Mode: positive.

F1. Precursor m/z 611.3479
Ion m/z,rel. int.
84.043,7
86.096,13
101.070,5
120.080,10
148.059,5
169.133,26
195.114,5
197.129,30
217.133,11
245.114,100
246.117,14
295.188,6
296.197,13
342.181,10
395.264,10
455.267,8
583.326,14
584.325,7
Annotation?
Not annotated. Elutes at 169 s.

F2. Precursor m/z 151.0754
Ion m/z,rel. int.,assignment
91.054,45,C7H7+
107.084,100,C8H11+
108.090,7,
123.084,8,
128.020,5,
133.065,5,C9H9O+
151.076,32,C9H11O2+ precursor
Identity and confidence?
The ion is C9H11O2+. Class: Benzene and substituted derivatives. Elutes at 185 s.

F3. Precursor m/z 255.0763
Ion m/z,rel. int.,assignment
85.028,6,C4H5O2+
130.067,5,
142.053,5,
154.064,36,C11H8N+
155.068,11,
174.059,6,
179.062,12,
180.070,7,
181.077,100,C12H9N2+
182.078,19,
202.031,6,
203.115,7,
209.069,87,C13H9N2O+
210.075,13,
227.082,70,C13H11N2O2+
228.083,7,
237.066,95,C14H9N2O2+
255.076,85,C14H11N2O3+ precursor
What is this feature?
Likely formula C14H10N2O3 ([M+H]+, ion C14H11N2O3+). Elutes at 188 s.
Possible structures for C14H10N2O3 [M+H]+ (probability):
9H-Pyrido(3,4-b)indole-3-carboxylic acid, 1-acetyl-, CC(=O)c1nc(C(=O)O)cc2c1[nH]c1ccccc12: 15%
O=C(O)c1cc2c([nH]c3ccccc32)c(C=CO)n1 (in silico): 10%
none of these: 75%

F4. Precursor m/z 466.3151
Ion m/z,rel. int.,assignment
76.038,8,
86.095,28,
105.074,8,
121.103,9,
156.091,8,
157.100,9,C12H13+
187.149,8,
213.168,8,
227.144,22,C16H19O+
300.060,9,
337.246,31,
338.259,8,
383.692,8,
393.732,10,
409.227,9,
412.284,100,C26H38NO3+
413.289,13,
430.296,28,C26H40NO4+
What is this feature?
The ion is C26H44NO6+. Class: Steroids and steroid derivatives. Elutes at 191 s.

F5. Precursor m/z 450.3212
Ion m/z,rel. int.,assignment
76.038,7,
133.101,5,
135.113,6,
161.134,8,
177.131,5,
183.117,5,
187.145,4,
201.163,5,C15H21+
215.179,5,C16H23+
238.142,5,C13H20NO3+
243.207,5,
321.254,10,
339.267,20,C24H35O+
414.300,100,C26H40NO3+
415.304,24,
416.308,5,
432.309,13,C26H42NO4+
433.312,5,
What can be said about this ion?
C26H43NO5, [M+H]+: Glycoursodeoxycholic acid or an isomer (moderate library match). CC(CCC(=O)NCC(=O)O)C1CCC2C3C(O)CC4CC(O)CCC4(C)C3CCC12C The spectrum does not separate it from Glycohyodeoxycholic acid (CC(CCC(=O)NCC(=O)O)C1CCC2C3CC(O)C4CC(O)CCC4(C)C3CCC12C). Class: Steroids and steroid derivatives. Elutes at 195 s.

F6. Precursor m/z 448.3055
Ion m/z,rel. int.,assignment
76.037,47,
85.058,11,
95.082,11,
130.067,19,
133.064,12,C9H9O+
157.141,11,
167.079,11,
174.102,11,
188.115,11,
191.139,12,
205.042,12,
215.139,11,
337.259,32,C20H35NO3+•
355.263,100,C24H35O2+
356.279,13,C20H38NO4+
373.149,11,
430.296,68,C26H40NO4+
431.303,11,C26H41NO4+•
What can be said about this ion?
The ion is C26H42NO5+. Class: Steroids and steroid derivatives. Elutes at 202 s.
Possible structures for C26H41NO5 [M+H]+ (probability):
7-oxo-glycolithocholate, CC(CCC(=O)NCC(=O)O)C1CCC2C3C(=O)CC4CC(O)CCC4(C)C3CCC12C: 14%
CC(CCC(=O)NCC(=O)O)C1CCC2C3C(O)CC4CC(=O)CCC4(C)C3CCC12C (in silico): 3%
none of these: 83%

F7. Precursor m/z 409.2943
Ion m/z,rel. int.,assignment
133.101,9,C10H13+
145.100,15,C11H13+
159.118,12,
161.135,7,
163.144,9,
171.118,14,
175.114,8,
185.136,9,
193.120,11,C12H17O2+
213.172,7,
228.181,10,
319.246,13,C17H35O5+
337.254,11,C24H33O+
355.262,100,C24H35O2+
356.262,19,
356.306,8,
373.267,38,
374.284,9,
Identity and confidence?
The ion is C24H41O5+. Class: Steroids and steroid derivatives. Elutes at 205 s.
Possible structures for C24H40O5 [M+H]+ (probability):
Muricholic acid, CC(CCC(=O)O)C1CCC2C3C(O)C(O)C4CC(O)CCC4(C)C3CCC12C: 15%
none of these: 85%

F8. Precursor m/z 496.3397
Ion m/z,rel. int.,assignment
98.984,5,H4O4P+
104.107,44,C5H14NO+
124.997,12,
137.058,4,C8H9O2+
151.076,5,C9H11O2+
184.073,73,C5H15NO4P+
185.084,5,
223.072,6,C8H16O5P+
321.103,5,
354.204,4,C15H33NO6P+
365.168,5,
393.230,4,
441.018,5,
471.120,4,
473.474,6,
478.327,9,C24H49NO6P+
493.122,5,
496.340,100,C24H51NO7P+ precursor
Best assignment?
Lipid: LPC 16:0 (C24H50NO7P, [M+H]+). Elutes at 297 s.

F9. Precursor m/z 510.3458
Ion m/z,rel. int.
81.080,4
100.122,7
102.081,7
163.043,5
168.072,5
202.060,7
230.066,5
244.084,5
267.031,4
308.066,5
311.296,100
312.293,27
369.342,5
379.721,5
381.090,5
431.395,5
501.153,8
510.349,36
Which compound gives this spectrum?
Unknown. Elutes at 354 s.

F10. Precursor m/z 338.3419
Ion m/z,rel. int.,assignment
83.085,17,C6H11+
85.100,6,C6H13+
95.086,5,C7H11+
97.101,12,C7H13+
100.078,4,
111.117,8,C8H15+
114.093,5,
121.101,5,C9H13+
125.133,9,
128.105,5,
135.114,5,
170.154,4,C10H20NO+
240.234,5,
268.267,6,
303.304,12,C22H39+
321.315,28,C22H41O+
322.314,6,
338.342,100,C22H44NO+ precursor
Identity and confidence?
Likely formula C22H43NO ([M+H]+, ion C22H44NO+). Class: Fatty Acyls. Elutes at 466 s.

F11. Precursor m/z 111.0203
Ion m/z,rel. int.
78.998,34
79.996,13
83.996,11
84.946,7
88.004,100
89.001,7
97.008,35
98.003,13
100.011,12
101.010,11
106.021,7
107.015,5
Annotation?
No confident match or formula. Elutes at 479 s.

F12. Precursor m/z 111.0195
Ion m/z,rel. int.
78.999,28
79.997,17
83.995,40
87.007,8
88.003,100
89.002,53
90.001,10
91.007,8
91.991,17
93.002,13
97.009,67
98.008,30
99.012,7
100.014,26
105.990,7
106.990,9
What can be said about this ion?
No confident match or formula. Elutes at 482 s.

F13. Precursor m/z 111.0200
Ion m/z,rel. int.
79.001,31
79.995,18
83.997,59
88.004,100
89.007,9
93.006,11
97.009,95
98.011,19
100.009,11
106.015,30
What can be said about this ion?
No annotation. Elutes at 487 s.

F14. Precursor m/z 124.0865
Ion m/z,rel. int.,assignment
83.061,1,C4H7N2+
84.056,3,C3H6N3+
105.067,3,
124.086,100,C6H10N3+ precursor
What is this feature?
The ion is C6H10N3+. Elutes at 503 s.

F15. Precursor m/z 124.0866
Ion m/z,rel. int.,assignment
83.061,5,C4H7N2+
97.076,1,C5H9N2+
98.042,1,
106.073,1,
115.966,1,
124.086,100,C6H10N3+ precursor
Best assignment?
The ion is C6H10N3+. Elutes at 524 s.

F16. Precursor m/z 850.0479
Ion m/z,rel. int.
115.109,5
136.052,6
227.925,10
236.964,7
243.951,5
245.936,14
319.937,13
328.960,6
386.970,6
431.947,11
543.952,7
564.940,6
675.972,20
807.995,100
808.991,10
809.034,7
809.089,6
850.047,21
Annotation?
Unknown. Elutes at 546 s.

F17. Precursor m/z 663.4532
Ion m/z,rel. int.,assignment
147.118,11,
251.049,31,
307.106,12,
327.076,56,C18H16O4P+
328.076,11,
383.143,72,
384.143,13,
439.202,98,C26H32O4P+
440.210,27,C26H33O4P+•
441.206,7,
495.269,90,
496.269,31,C30H41O4P+•
497.267,9,
551.332,51,
552.335,23,
607.389,82,C38H56O4P+
608.398,40,C38H57O4P+•
663.455,100,C42H64O4P+ precursor
Annotation?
[M+H]+, C42H63O4P, CC(C)(C)c1ccc(OP(=O)(Oc2ccc(C(C)(C)C)cc2C(C)(C)C)Oc2ccc(C(C)(C)C)cc2C(C)(C)C)c(C(C)(C)C)c1, Tris(2,4-di-tert-butylphenyl)phosphate [level 2]. Belongs to Organic acids and derivatives > Organic phosphoric acids and derivatives. Elutes at 573 s.

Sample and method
Species named by the depositors: Homo sapiens
Instrument: maXis
This injection: medium: reinforced clostridial medium; material: culture supernatant; extract: SPE, 100% methanol elution; setting: aerobic; method: C18 reverse phase, positive ESI, maXis Impact HD
Title: HMP cultures full set
